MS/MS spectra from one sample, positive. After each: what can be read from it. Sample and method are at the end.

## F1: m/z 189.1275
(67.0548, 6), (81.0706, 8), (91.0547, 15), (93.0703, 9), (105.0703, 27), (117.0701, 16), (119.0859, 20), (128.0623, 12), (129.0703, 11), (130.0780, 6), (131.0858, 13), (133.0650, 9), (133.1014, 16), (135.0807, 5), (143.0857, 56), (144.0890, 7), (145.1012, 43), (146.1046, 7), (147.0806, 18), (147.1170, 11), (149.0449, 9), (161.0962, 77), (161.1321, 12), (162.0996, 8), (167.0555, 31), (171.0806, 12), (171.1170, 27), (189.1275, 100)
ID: The ion is C13H17O+. It comes off at 473 s.
Annotated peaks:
- m/z 67.0548 C5H7+
- m/z 81.0706 C6H9+
- m/z 91.0547 C7H7+ loss of C6H10O
- m/z 93.0703 C7H9+ loss of C6H8O
- m/z 105.0703 C8H9+ loss of C5H8O
- m/z 117.0701 C9H9+ loss of C4H8O
- m/z 119.0859 C9H11+ loss of C4H6O
- m/z 128.0623 C10H8+•
- m/z 129.0703 C10H9+ loss of C3H8O
- m/z 131.0858 C10H11+ loss of C3H6O
- m/z 133.0650 C9H9O+ loss of C4H8
- m/z 133.1014 C10H13+ loss of C3H4O
- m/z 135.0807 C9H11O+ loss of C4H6
- m/z 143.0857 C11H11+ loss of C2H6O
- m/z 145.1012 C11H13+ loss of C2H4O
- m/z 147.0806 C10H11O+ loss of C3H6
- m/z 147.1170 C11H15+ loss of C2H2O
- m/z 161.0962 C11H13O+ loss of C2H4
- m/z 161.1321 C12H17+ loss of CO
- m/z 171.1170 C13H15+ loss of H2O
- m/z 189.1275 precursor

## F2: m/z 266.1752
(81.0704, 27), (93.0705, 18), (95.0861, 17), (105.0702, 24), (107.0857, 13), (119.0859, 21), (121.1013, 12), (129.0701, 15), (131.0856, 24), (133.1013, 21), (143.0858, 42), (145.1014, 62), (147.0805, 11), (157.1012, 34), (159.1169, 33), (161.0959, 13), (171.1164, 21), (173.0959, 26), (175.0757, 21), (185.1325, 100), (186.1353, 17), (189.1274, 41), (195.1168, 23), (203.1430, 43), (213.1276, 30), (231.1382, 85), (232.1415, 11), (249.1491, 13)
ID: Likely formula C15H20O3 ([M+NH4]+, ion C15H24NO3+). It comes off at 473 s.
Annotated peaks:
- m/z 81.0704 C6H9+
- m/z 93.0705 C7H9+
- m/z 95.0861 C7H11+
- m/z 105.0702 C8H9+
- m/z 107.0857 C8H11+
- m/z 119.0859 C9H11+
- m/z 121.1013 C9H13+
- m/z 129.0701 C10H9+
- m/z 131.0856 C10H11+
- m/z 133.1013 C10H13+
- m/z 143.0858 C11H11+
- m/z 145.1014 C11H13+
- m/z 147.0805 C10H11O+
- m/z 157.1012 C12H13+
- m/z 159.1169 C12H15+
- m/z 161.0959 C11H13O+
- m/z 171.1164 C13H15+ loss of C2H9NO3
- m/z 173.0959 C12H13O+ loss of C3H11NO2
- m/z 185.1325 C14H17+ loss of CH7NO3
- m/z 189.1274 C13H17O+ loss of C2H7NO2
- m/z 195.1168 C15H15+ loss of H9NO3
- m/z 203.1430 C14H19O+ loss of CH5NO2
- m/z 213.1276 C15H17O+ loss of 2 H2O + NH3
- m/z 231.1382 C15H19O2+ loss of H2O + NH3
- m/z 249.1491 C15H21O3+ loss of NH3
Candidates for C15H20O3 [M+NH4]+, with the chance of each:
- parthenolide, C=C1C(=O)OC2C1CCC(C)=CCCC1(C)OC21: 0.26
- C=C1C(=O)OC2CC(C)C(CCC(C)=O)=CCC12: 0.04
- something else: 0.70

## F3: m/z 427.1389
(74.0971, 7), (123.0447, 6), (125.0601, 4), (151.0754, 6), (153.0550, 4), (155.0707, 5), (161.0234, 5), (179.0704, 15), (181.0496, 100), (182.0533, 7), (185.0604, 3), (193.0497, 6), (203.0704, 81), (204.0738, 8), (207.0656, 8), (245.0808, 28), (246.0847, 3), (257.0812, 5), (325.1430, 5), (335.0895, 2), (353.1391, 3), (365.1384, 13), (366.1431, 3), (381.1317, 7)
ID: Likely formula C23H22O8 ([M+H]+, ion C23H23O8+). It comes off at 427 s.
Annotated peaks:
- m/z 123.0447 C7H7O2+
- m/z 125.0601 C7H9O2+
- m/z 151.0754 C9H11O2+
- m/z 155.0707 C8H11O3+
- m/z 161.0234 C9H5O3+
- m/z 179.0704 C10H11O3+
- m/z 181.0496 C9H9O4+
- m/z 193.0497 C10H9O4+
- m/z 203.0704 C12H11O3+
- m/z 207.0656 C11H11O4+
- m/z 245.0808 C14H13O4+
- m/z 257.0812 C15H13O4+
- m/z 365.1384 C22H21O5+ loss of CH2O3
Candidates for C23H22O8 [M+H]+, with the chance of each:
- COc1cc2c(cc1OC)C1(O)C(=O)c3ccc4c(c3OC1C(O)O2)C=CC(C)(C)O4: 0.17
- COc1cc2c(cc1OC)C(=O)C(Oc1c(C(=O)O)ccc3c1C=CC(C)(C)O3)CO2: 0.08
- C=C(C)C1Cc2c(ccc3c2OC2C(O)Oc4cc(OC)c(OC)cc4C2(O)C3=O)O1: 0.07
- something else: 0.68

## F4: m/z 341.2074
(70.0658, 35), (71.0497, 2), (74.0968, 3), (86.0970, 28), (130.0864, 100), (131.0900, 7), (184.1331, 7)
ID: Likely formula C17H28N2O5 ([M+H]+, ion C17H29N2O5+). It comes off at 489 s.
Annotated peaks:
- m/z 70.0658 C4H8N+
- m/z 86.0970 C5H12N+
- m/z 130.0864 C6H12NO2+
- m/z 184.1331 C10H18NO2+

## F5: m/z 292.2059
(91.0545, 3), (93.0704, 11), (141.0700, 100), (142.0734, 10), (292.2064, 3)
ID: C21H25N, seen as [M+H]+. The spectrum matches Terbinafine, CN(CC=CC#CC(C)(C)C)Cc1cccc2ccccc12 (MSI level 2). Isomers are not excluded. It comes off at 479 s.
Annotated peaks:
- m/z 91.0545 C7H7+ benzyl/tropylium
- m/z 93.0704 C7H9+
- m/z 141.0700 C11H9+
- m/z 292.2064 precursor

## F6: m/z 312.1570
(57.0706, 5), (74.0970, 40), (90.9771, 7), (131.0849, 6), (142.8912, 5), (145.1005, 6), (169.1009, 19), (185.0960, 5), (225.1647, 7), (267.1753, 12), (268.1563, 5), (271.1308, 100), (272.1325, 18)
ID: The ion is C17H23NNaO3+. Another ion of the same compound would help confirm this. It comes off at 473 s.
Annotated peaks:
- m/z 57.0706 C4H9+
- m/z 74.0970 C4H12N+
- m/z 131.0849 C10H11+
- m/z 145.1005 C11H13+
- m/z 169.1009 C13H13+
- m/z 185.0960 C13H13O+
- m/z 225.1647 C17H21+ loss of H2NNaO3
- m/z 271.1308 C15H20NaO3+ loss of C2H3N

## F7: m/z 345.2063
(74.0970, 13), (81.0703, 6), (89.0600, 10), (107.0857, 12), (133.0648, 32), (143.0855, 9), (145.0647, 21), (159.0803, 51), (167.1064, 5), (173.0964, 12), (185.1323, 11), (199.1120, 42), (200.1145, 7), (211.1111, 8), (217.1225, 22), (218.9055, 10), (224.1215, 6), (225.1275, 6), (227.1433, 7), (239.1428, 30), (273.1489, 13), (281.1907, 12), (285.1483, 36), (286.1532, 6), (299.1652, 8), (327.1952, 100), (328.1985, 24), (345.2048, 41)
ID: The ion is C21H29O4+. It comes off at 483 s.
Annotated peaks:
- m/z 81.0703 C6H9+
- m/z 107.0857 C8H11+
- m/z 133.0648 C9H9O+
- m/z 143.0855 C11H11+
- m/z 145.0647 C10H9O+
- m/z 159.0803 C11H11O+
- m/z 167.1064 C10H15O2+
- m/z 173.0964 C12H13O+
- m/z 185.1323 C14H17+
- m/z 199.1120 C14H15O+
- m/z 217.1225 C14H17O2+
- m/z 225.1275 C16H17O+
- m/z 227.1433 C16H19O+
- m/z 239.1428 C17H19O+
- m/z 273.1489 C17H21O3+ loss of C4H8O
- m/z 281.1907 C20H25O+ loss of CH2O2 + H2O
- m/z 285.1483 C18H21O3+ loss of C3H8O
- m/z 299.1652 C19H23O3+ loss of C2H6O
- m/z 327.1952 C21H27O3+ loss of H2O
- m/z 345.2048 precursor

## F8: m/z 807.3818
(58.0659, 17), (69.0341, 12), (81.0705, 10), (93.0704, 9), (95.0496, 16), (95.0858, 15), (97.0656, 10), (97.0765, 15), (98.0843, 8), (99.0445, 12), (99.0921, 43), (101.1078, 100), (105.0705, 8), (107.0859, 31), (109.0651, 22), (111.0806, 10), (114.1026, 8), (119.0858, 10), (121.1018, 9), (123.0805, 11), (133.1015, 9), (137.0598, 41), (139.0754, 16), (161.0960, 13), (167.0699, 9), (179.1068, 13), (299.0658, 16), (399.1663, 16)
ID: The ion is C42H55N4O12+. It comes off at 428 s.
Annotated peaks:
- m/z 58.0659 C3H8N+
- m/z 69.0341 C4H5O+
- m/z 81.0705 C6H9+
- m/z 93.0704 C7H9+
- m/z 95.0496 C6H7O+
- m/z 95.0858 C7H11+
- m/z 97.0656 C6H9O+
- m/z 97.0765 C5H9N2+
- m/z 99.0445 C5H7O2+
- m/z 99.0921 C5H11N2+
- m/z 101.1078 C5H13N2+
- m/z 105.0705 C8H9+
- m/z 107.0859 C8H11+
- m/z 109.0651 C7H9O+
- m/z 111.0806 C7H11O+
- m/z 114.1026 C5H12N3+
- m/z 119.0858 C9H11+
- m/z 121.1018 C9H13+
- m/z 123.0805 C8H11O+
- m/z 133.1015 C10H13+
- m/z 137.0598 C8H9O2+
- m/z 139.0754 C8H11O2+
- m/z 161.0960 C11H13O+
- m/z 167.0699 C9H11O3+
- m/z 179.1068 C11H15O2+

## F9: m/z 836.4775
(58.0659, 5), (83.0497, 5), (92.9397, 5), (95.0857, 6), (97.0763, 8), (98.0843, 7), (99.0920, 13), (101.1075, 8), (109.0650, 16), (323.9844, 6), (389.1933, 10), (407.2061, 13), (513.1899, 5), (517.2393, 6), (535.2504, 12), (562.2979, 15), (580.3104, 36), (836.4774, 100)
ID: Likely formula C42H71NO14 ([M+Na]+, ion C42H71NNaO14+). Another ion of the same compound would help confirm this. It comes off at 435 s.
Annotated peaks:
- m/z 58.0659 C3H8N+
- m/z 83.0497 C5H7O+
- m/z 95.0857 C7H11+
- m/z 109.0650 C7H9O+
- m/z 323.9844 C8H6NO13+
- m/z 389.1933 C20H30NaO6+
- m/z 407.2061 C22H31O7+
- m/z 580.3104 C28H47NNaO10+
- m/z 836.4774 precursor

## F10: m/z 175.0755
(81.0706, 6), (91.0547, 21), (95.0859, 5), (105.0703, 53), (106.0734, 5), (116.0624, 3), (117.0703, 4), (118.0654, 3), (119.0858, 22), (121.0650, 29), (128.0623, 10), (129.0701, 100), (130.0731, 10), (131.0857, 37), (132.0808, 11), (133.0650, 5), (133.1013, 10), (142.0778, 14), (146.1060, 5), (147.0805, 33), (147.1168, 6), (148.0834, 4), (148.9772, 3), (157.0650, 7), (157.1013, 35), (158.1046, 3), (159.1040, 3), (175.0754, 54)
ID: The ion is C11H11O2+. It comes off at 473 s.
Annotated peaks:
- m/z 91.0547 C7H7+ loss of C4H4O2
- m/z 105.0703 C8H9+ loss of C3H2O2
- m/z 117.0703 C9H9+ loss of C2H2O2
- m/z 119.0858 C9H11+ loss of C2O2
- m/z 121.0650 C8H9O+ loss of C3H2O
- m/z 129.0701 C10H9+ loss of CH2O2
- m/z 131.0857 C10H11+ loss of CO2
- m/z 133.0650 C9H9O+ loss of C2H2O
- m/z 147.0805 C10H11O+ loss of CO
- m/z 157.0650 C11H9O+ loss of H2O
- m/z 175.0754 precursor

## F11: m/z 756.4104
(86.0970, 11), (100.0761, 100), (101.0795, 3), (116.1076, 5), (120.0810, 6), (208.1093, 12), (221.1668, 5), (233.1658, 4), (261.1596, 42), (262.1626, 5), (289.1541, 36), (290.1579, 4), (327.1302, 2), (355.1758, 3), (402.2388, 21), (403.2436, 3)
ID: Likely formula C40H58ClN5O7 ([M+H]+, ion C40H59ClN5O7+). Class: Carboxylic acids and derivatives. It comes off at 444 s.
Annotated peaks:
- m/z 86.0970 C5H12N+
- m/z 100.0761 C5H10NO+
- m/z 116.1076 C6H14NO+
- m/z 120.0810 C8H10N+
- m/z 221.1668 C12H26ClO+
- m/z 261.1596 C15H21N2O2+
- m/z 289.1541 C14H19N5O2+•
- m/z 402.2388 C22H32N3O4+
Candidates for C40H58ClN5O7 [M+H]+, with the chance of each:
- CC(C)CC(NC(=O)C(CCc1ccccc1)NC(=O)CN1CCOCC1)C(=O)NC(Cc1ccccc1)C(=O)NC(CC(C)C)C(=O)C(C)(Cl)CO: 0.48
- CC(C)CC(NC(=O)C(CCc1ccccc1)NC(=O)CN1CCOCC1)C(=O)NC(Cc1ccccc1)C(=O)NC(CC(C)C)C(=O)C(C)(O)CCl: 0.31
- something else: 0.21

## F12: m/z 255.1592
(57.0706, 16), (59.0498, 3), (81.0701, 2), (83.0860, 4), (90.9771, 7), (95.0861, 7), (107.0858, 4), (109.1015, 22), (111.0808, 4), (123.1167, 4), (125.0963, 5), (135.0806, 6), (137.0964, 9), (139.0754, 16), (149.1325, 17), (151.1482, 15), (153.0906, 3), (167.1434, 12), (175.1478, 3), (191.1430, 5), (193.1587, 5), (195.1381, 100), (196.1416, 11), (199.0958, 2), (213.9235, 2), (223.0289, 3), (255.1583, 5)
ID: The ion is C14H23O4+. It comes off at 466 s.
Annotated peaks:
- m/z 57.0706 C4H9+
- m/z 95.0861 C7H11+
- m/z 109.1015 C8H13+
- m/z 125.0963 C8H13O+
- m/z 135.0806 C9H11O+
- m/z 137.0964 C9H13O+
- m/z 139.0754 C8H11O2+
- m/z 149.1325 C11H17+
- m/z 151.1482 C11H19+
- m/z 167.1434 C11H19O+ loss of C3H4O3
- m/z 191.1430 C13H19O+ loss of CH2O2 + H2O
- m/z 193.1587 C13H21O+ loss of CH2O3
- m/z 195.1381 C12H19O2+ loss of C2H4O2
- m/z 255.1583 precursor

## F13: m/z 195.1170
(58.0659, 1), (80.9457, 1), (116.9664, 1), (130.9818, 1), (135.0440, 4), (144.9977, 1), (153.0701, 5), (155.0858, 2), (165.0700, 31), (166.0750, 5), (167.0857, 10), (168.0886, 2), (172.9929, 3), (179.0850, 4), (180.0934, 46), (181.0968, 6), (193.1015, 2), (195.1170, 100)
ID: The ion is C15H15+. It comes off at 473 s.
Annotated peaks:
- m/z 153.0701 C12H9+ loss of C3H6
- m/z 155.0858 C12H11+ loss of C3H4
- m/z 165.0700 C13H9+ loss of C2H6
- m/z 167.0857 C13H11+ loss of C2H4
- m/z 179.0850 C14H11+ loss of CH4
- m/z 180.0934 C14H12+•
- m/z 195.1170 precursor

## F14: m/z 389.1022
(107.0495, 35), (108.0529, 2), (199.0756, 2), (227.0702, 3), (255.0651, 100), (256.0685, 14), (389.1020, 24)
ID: Likely formula C23H16O6 ([M+H]+, ion C23H17O6+). Class: Isoflavonoids. It comes off at 485 s.
Annotated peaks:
- m/z 107.0495 C7H7O+
- m/z 255.0651 C15H11O4+
- m/z 389.1020 precursor

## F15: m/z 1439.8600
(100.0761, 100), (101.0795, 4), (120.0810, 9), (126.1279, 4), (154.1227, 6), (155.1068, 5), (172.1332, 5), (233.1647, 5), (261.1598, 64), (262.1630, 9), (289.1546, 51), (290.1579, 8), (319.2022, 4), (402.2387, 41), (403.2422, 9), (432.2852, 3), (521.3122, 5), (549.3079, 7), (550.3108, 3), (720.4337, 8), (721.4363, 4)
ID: The ion is C80H115N10O14+. It comes off at 457 s.
Annotated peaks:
- m/z 100.0761 C5H10NO+
- m/z 120.0810 C8H10N+
- m/z 154.1227 C9H16NO+
- m/z 155.1068 C9H15O2+
- m/z 172.1332 C9H18NO2+
- m/z 233.1647 C14H21N2O+
- m/z 261.1598 C15H21N2O2+
- m/z 289.1546 C16H21N2O3+
- m/z 319.2022 C18H27N2O3+
- m/z 402.2387 C22H32N3O4+
Candidates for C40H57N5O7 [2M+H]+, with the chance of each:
- Carfilzomib, CC(C)CC(NC(=O)C(CCc1ccccc1)NC(=O)CN1CCOCC1)C(=O)NC(Cc1ccccc1)C(=O)NC(CC(C)C)C(=O)C1(C)CO1: 0.30
- CCC(C)C(NC(=O)C(CCc1ccccc1)NC(=O)CN1CCOCC1)C(=O)NC(Cc1ccccc1)C(=O)NC(CC(C)C)C(=O)C1(C)CO1: 0.05
- CCCCC(NC(=O)C(Cc1ccccc1)NC(=O)C(CC(C)C)NC(=O)C(CCc1ccccc1)NC(=O)CN1CCOCC1)C(=O)C1(C)CO1: 0.04
- CCC(C)C(NC(=O)C(Cc1ccccc1)NC(=O)C(CC(C)C)NC(=O)C(CCc1ccccc1)NC(=O)CN1CCOCC1)C(=O)C1(C)CO1: 0.03
- something else: 0.58

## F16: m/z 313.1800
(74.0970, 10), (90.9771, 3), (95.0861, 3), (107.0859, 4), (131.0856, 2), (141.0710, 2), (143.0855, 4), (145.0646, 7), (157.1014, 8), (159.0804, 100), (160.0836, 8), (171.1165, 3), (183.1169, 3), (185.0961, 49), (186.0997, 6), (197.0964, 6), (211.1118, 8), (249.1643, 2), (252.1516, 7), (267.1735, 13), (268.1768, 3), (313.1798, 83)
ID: The ion is C20H25O3+. It comes off at 446 s.
Annotated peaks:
- m/z 145.0646 C10H9O+
- m/z 157.1014 C12H13+
- m/z 159.0804 C11H11O+
- m/z 185.0961 C13H13O+
- m/z 197.0964 C14H13O+
- m/z 211.1118 C15H15O+
- m/z 313.1798 precursor

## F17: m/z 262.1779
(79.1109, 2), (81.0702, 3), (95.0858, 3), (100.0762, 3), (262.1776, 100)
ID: The ion is C14H25NNaO2+. Another ion of the same compound would help confirm this. It comes off at 475 s.
Annotated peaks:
- m/z 81.0702 C6H9+
- m/z 95.0858 C7H11+
- m/z 100.0762 C5H10NO+
- m/z 262.1776 precursor

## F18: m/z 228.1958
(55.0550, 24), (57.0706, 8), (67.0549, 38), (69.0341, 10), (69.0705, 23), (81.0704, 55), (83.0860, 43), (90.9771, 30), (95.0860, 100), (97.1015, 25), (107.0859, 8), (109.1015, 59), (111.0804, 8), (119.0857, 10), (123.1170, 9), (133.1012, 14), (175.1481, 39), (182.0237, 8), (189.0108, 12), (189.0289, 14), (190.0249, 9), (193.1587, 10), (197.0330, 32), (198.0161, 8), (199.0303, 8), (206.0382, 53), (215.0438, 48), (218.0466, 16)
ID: The ion is C13H26NO2+. It comes off at 460 s.
Annotated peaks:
- m/z 55.0550 C4H7+
- m/z 57.0706 C4H9+
- m/z 67.0549 C5H7+
- m/z 69.0341 C4H5O+
- m/z 69.0705 C5H9+
- m/z 81.0704 C6H9+
- m/z 83.0860 C6H11+
- m/z 95.0860 C7H11+
- m/z 97.1015 C7H13+
- m/z 107.0859 C8H11+
- m/z 109.1015 C8H13+
- m/z 111.0804 C7H11O+
- m/z 119.0857 C9H11+
- m/z 123.1170 C9H15+
- m/z 133.1012 C10H13+ loss of C3H13NO2
- m/z 175.1481 C13H19+ loss of 2 H2O + NH3
- m/z 193.1587 C13H21O+ loss of H2O + NH3

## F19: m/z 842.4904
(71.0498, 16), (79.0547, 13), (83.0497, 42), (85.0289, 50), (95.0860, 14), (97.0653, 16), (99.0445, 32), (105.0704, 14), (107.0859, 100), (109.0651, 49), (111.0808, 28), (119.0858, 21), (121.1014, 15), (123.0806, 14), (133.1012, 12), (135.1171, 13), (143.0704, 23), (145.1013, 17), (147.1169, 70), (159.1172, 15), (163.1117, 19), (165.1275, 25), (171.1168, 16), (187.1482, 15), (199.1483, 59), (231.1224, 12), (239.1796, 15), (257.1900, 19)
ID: Likely formula C43H68O15 ([M+NH4]+, ion C43H72NO15+). It comes off at 449 s.
Annotated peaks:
- m/z 71.0498 C4H7O+
- m/z 79.0547 C6H7+
- m/z 83.0497 C5H7O+
- m/z 85.0289 C4H5O2+
- m/z 95.0860 C7H11+
- m/z 97.0653 C6H9O+
- m/z 99.0445 C5H7O2+
- m/z 105.0704 C8H9+
- m/z 107.0859 C8H11+
- m/z 109.0651 C7H9O+
- m/z 111.0808 C7H11O+
- m/z 119.0858 C9H11+
- m/z 121.1014 C9H13+
- m/z 123.0806 C8H11O+
- m/z 133.1012 C10H13+
- m/z 135.1171 C10H15+
- m/z 143.0704 C7H11O3+
- m/z 145.1013 C11H13+
- m/z 147.1169 C11H15+
- m/z 159.1172 C12H15+
- m/z 163.1117 C11H15O+
- m/z 165.1275 C11H17O+
- m/z 171.1168 C13H15+
- m/z 187.1482 C14H19+
- m/z 199.1483 C15H19+
- m/z 231.1224 C11H19O5+
- m/z 239.1796 C18H23+
- m/z 257.1900 C18H25O+
Candidates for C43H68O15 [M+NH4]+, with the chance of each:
- CCC1C=C(C)C(O)CC=CC=C(COC2OC(C)C(O)C(O)C2OC)C(=O)OC(C(C)O)CC=C(C)C=C(C)C1OC1OC(C)(C)C(OC(=O)C(C)C)C(O)C1O: 0.14
- something else: 0.86

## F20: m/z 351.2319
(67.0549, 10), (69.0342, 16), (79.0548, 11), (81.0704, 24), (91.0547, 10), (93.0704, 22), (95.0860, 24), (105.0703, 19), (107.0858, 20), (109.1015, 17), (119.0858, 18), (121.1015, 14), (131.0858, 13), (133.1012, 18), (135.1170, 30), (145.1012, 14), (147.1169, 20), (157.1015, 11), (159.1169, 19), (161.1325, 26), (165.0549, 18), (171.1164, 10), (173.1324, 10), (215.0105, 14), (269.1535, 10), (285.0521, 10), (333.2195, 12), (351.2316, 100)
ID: The ion is C24H31O2+. It comes off at 478 s.
Annotated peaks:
- m/z 67.0549 C5H7+
- m/z 69.0342 C4H5O+
- m/z 79.0548 C6H7+
- m/z 81.0704 C6H9+
- m/z 91.0547 C7H7+
- m/z 93.0704 C7H9+
- m/z 95.0860 C7H11+
- m/z 105.0703 C8H9+
- m/z 107.0858 C8H11+
- m/z 109.1015 C8H13+
- m/z 119.0858 C9H11+
- m/z 121.1015 C9H13+
- m/z 131.0858 C10H11+
- m/z 133.1012 C10H13+
- m/z 135.1170 C10H15+
- m/z 145.1012 C11H13+
- m/z 147.1169 C11H15+
- m/z 157.1015 C12H13+
- m/z 159.1169 C12H15+
- m/z 161.1325 C12H17+
- m/z 171.1164 C13H15+
- m/z 173.1324 C13H17+
- m/z 269.1535 C18H21O2+ loss of C6H10
- m/z 351.2316 precursor

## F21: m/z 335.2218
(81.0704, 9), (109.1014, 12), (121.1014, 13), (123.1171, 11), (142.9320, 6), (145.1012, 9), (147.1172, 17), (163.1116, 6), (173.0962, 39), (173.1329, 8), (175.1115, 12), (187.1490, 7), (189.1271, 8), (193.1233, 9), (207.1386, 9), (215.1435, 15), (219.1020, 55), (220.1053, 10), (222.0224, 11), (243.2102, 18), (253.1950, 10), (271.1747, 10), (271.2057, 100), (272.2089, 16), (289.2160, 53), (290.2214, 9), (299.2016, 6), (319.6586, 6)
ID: Likely formula C20H30O4 ([M+H]+, ion C20H31O4+). It comes off at 494 s.
Annotated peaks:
- m/z 81.0704 C6H9+
- m/z 109.1014 C8H13+
- m/z 121.1014 C9H13+
- m/z 123.1171 C9H15+
- m/z 145.1012 C11H13+
- m/z 147.1172 C11H15+
- m/z 163.1116 C11H15O+
- m/z 173.0962 C12H13O+
- m/z 173.1329 C13H17+
- m/z 175.1115 C12H15O+
- m/z 187.1490 C14H19+
- m/z 189.1271 C13H17O+
- m/z 193.1233 C12H17O2+
- m/z 207.1386 C13H19O2+
- m/z 215.1435 C15H19O+
- m/z 219.1020 C13H15O3+
- m/z 243.2102 C18H27+ loss of C2H4O4
- m/z 253.1950 C19H25+ loss of CH6O4
- m/z 271.2057 C19H27O+ loss of CH2O2 + H2O
- m/z 289.2160 C19H29O2+ loss of CH2O2
- m/z 299.2016 C20H27O2+ loss of 2 H2O

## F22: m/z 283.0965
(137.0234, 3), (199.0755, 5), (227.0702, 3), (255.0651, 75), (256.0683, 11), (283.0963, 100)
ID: The ion is C17H15O4+. It comes off at 495 s.
Annotated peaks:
- m/z 199.0755 C13H11O2+ loss of C4H4O2
- m/z 255.0651 C15H11O4+ loss of C2H4
- m/z 283.0963 precursor

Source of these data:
Instrument: Q Exactive HF
Preparation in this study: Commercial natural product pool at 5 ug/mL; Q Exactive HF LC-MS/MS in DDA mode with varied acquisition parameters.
Method: DDA, isolation window setting 3
Dose: 5 ug/mL
Material: commercial natural products pool
Project: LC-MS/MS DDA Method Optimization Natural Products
Tags: Natural compounds, Parameters, DDA
